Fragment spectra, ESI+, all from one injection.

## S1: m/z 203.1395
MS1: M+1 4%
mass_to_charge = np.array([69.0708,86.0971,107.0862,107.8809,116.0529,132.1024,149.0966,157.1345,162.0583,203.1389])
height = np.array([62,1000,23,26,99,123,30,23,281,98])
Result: Ion C9H19N2O3+, likely [M+H]+ of C9H18N2O3; structure open. Confidence 0.94. Observed at 4.7 min.
Peak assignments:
  203.1389 C9H19N2O3+ precursor
  132.1024 C6H14NO2+ (C3H5NO lost)
  86.0971 C5H12N+
  69.0708 C5H9+
Possible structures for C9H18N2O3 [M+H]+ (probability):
  Ala-Ile, CCC(C)C(NC(=O)C(C)N)C(=O)O 23%
  Ala-Leu, CC(C)CC(NC(=O)C(C)N)C(=O)O 4%
  something else 73%

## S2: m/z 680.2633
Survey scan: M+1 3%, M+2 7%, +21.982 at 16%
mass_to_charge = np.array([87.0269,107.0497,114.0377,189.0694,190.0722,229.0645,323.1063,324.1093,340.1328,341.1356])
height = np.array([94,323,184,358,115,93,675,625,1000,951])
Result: Not annotated. Observed at 5.4 min.

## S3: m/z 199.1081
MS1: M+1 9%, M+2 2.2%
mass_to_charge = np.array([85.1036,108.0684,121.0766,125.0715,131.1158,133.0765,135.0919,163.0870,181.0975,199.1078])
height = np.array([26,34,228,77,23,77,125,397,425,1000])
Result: Ion C9H15N2O3+, likely [M+H]+ of C9H14N2O3; structure open. Confidence 0.96. Observed at 5.0 min.
Peak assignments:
  199.1078 C9H15N2O3+ precursor
  181.0975 C9H13N2O2+ (H2O lost)
  163.0870 C9H11N2O+ (2 H2O lost)
  135.0919 C8H11N2+ (CH2O2 + H2O lost)
  133.0765 C8H9N2+ (CH6O3 lost)
  125.0715 C6H9N2O+ (C3H6O2 lost)
  121.0766 C7H9N2+ (C2H6O3 lost)
Possible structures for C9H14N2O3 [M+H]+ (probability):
  2-Methyl-3-(2',3',4'-trihydroxybutyl)pyrazine, Cc1nccnc1CC(O)C(O)CO 26%
  4-(6-methylpyrazin-2-yl)butane-1,2,3-triol, Cc1cncc(CC(O)C(O)CO)n1 22%
  something else 52%

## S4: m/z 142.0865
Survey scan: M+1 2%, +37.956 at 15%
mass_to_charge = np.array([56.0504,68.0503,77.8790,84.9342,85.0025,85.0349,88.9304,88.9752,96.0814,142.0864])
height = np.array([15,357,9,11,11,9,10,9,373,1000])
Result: Composition C7H12NO2+; not identified further. This ion alone may not settle the call. Confidence 0.91. Observed at 5.5 min.
Peak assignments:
  142.0864 C7H12NO2+ precursor
  96.0814 C6H10N+ (CH2O2 lost)
  68.0503 C4H6N+ (C3H6O2 lost)
  56.0504 C3H6N+ (C4H6O2 lost)

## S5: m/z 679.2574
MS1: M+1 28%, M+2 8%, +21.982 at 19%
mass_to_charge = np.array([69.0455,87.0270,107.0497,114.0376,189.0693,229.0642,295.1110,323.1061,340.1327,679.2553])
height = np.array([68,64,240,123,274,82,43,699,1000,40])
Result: Composition C30H43N6O8S2+; not identified further. Confidence 0.90. Observed at 5.5 min.
Peak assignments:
  679.2553 C30H43N6O8S2+ precursor
  114.0376 C5H8NS+
  107.0497 C7H7O+
  87.0270 C4H7S+
  69.0455 C3H5N2+

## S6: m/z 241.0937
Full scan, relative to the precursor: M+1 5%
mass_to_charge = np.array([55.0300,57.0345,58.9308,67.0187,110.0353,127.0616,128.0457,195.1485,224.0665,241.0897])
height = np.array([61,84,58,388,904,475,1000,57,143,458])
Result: Composition C9H13N4O4+; not identified further. Confidence 1.00. Observed at 5.8 min.
Peak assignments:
  224.0665 C9H10N3O4+ (NH3 lost)
  128.0457 C4H6N3O2+
  127.0616 C4H7N4O+
  110.0353 C4H4N3O+
  67.0187 C4H3O+
  57.0345 C3H5O+
  55.0300 C2H3N2+

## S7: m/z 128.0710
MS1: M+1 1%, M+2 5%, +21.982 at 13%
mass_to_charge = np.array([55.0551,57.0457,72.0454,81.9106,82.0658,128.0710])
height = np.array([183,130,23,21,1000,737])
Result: Composition C6H10NO2+; not identified further. Confidence 1.00. Observed at 5.7 min.
Peak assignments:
  128.0710 C6H10NO2+ precursor
  82.0658 C5H8N+ (CH2O2 lost)
  55.0551 C4H7+ (C2H3NO2 lost)
Possible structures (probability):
  O=C(O)C1=NCCCC1 as [M+H]+ 16%
  Isoguvacine, O=C(O)C1=CCNCC1 as [M+H]+ 7%
  O=C(O)C1CCC(O)CN1 as [M+H-H2O]+ 4%
  4-Methylene-proline, C=C1CNC(C(=O)O)C1 as [M+H]+ 4%
  something else 69%

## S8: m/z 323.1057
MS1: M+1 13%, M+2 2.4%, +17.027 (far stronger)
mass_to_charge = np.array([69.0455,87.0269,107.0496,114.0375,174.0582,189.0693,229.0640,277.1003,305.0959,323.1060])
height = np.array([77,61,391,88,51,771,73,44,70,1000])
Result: Ion C15H19N2O4S+, likely [M+H]+ of C15H18N2O4S; structure open. Confidence 0.97. Observed at 4.9 min.
Peak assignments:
  323.1060 C15H19N2O4S+ precursor
  305.0959 C15H17N2O3S+ (H2O lost)
  277.1003 C14H17N2O2S+ (CH2O2 lost)
  229.0640 C9H13N2O3S+ (C6H6O lost)
  189.0693 C7H13N2O2S+
  174.0582 C7H12NO2S+
  114.0375 C5H8NS+
  107.0496 C7H7O+
  87.0269 C4H7S+
  69.0455 C3H5N2+

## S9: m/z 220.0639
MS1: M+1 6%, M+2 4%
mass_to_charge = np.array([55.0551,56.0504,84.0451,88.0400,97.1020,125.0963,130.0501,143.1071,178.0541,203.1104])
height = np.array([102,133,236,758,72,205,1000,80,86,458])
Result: Ion C8H14NO4S+, likely [M+H]+ of C8H13NO4S; structure open. Confidence 0.92. Observed at 5.1 min.
Peak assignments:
  178.0541 C6H12NO3S+ (C2H2O lost)
  130.0501 C5H8NO3+ (C3H6OS lost)
  125.0963 C8H13O+ (HNO3S lost)
  97.1020 C7H13+
  88.0400 C3H6NO2+
  84.0451 C4H6NO+
  56.0504 C3H6N+
  55.0551 C4H7+
Possible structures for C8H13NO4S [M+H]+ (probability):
  N-acetyl-S-(1Z)-propenyl-cysteine-sulfoxide, CC=CS(=O)CC(NC(C)=O)C(=O)O 30%
  something else 70%

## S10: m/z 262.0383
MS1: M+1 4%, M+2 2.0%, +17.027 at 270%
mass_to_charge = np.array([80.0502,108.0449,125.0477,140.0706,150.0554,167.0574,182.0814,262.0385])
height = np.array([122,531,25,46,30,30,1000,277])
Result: Composition C9H12NO6S+; not identified further. Confidence 1.00. Observed at 4.6 min.
Peak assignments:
  262.0385 C9H12NO6S+ precursor
  182.0814 C9H12NO3+ (SO3 lost)
  140.0706 C7H10NO2+
  108.0449 C6H6NO+
  80.0502 C5H6N+

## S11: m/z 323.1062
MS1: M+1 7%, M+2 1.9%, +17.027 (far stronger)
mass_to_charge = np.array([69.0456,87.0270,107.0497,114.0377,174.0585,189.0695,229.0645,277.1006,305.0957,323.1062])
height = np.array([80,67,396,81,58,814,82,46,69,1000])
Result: Ion C15H19N2O4S+, likely [M+H]+ of C15H18N2O4S; structure open. Confidence 0.97. Observed at 5.7 min.
Peak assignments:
  323.1062 C15H19N2O4S+ precursor
  305.0957 C15H17N2O3S+ (H2O lost)
  277.1006 C14H17N2O2S+ (CH2O2 lost)
  229.0645 C9H13N2O3S+ (C6H6O lost)
  189.0695 C7H13N2O2S+
  174.0585 C7H12NO2S+
  114.0377 C5H8NS+
  107.0497 C7H7O+
  87.0270 C4H7S+
  69.0456 C3H5N2+

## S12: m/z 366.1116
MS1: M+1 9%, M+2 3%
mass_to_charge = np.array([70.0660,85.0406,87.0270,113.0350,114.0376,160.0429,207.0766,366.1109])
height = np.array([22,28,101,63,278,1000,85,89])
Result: Ion C16H20N3O5S+, likely [M+H]+ of C16H19N3O5S; structure open. Confidence 0.99. Observed at 5.8 min.
Peak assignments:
  366.1109 C16H20N3O5S+ precursor
  207.0766 C10H11N2O3+
  160.0429 C6H10NO2S+
  114.0376 C5H8NS+
  113.0350 C4H5N2O2+
  87.0270 C4H7S+
Possible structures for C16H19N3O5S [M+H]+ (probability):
  amoxicillin diketopiperazine, CC1(C)SC(C2NC(=O)C(c3ccc(O)cc3)NC2=O)NC1C(=O)O 18%
  something else 82%

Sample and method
Organism or sample type: Homo sapiens
MS platform: Thermo Q Exactive HF hybrid Orbitrap
Material: feces
Time: infancy
Clinical group: not peanut allergic (tolerant)
Sample metadata: allergic infant: Tolerant infant; chromatography: HILIC; SeQuant ZIC-pHILIC (150 x 2.1 mm,5um)
Study: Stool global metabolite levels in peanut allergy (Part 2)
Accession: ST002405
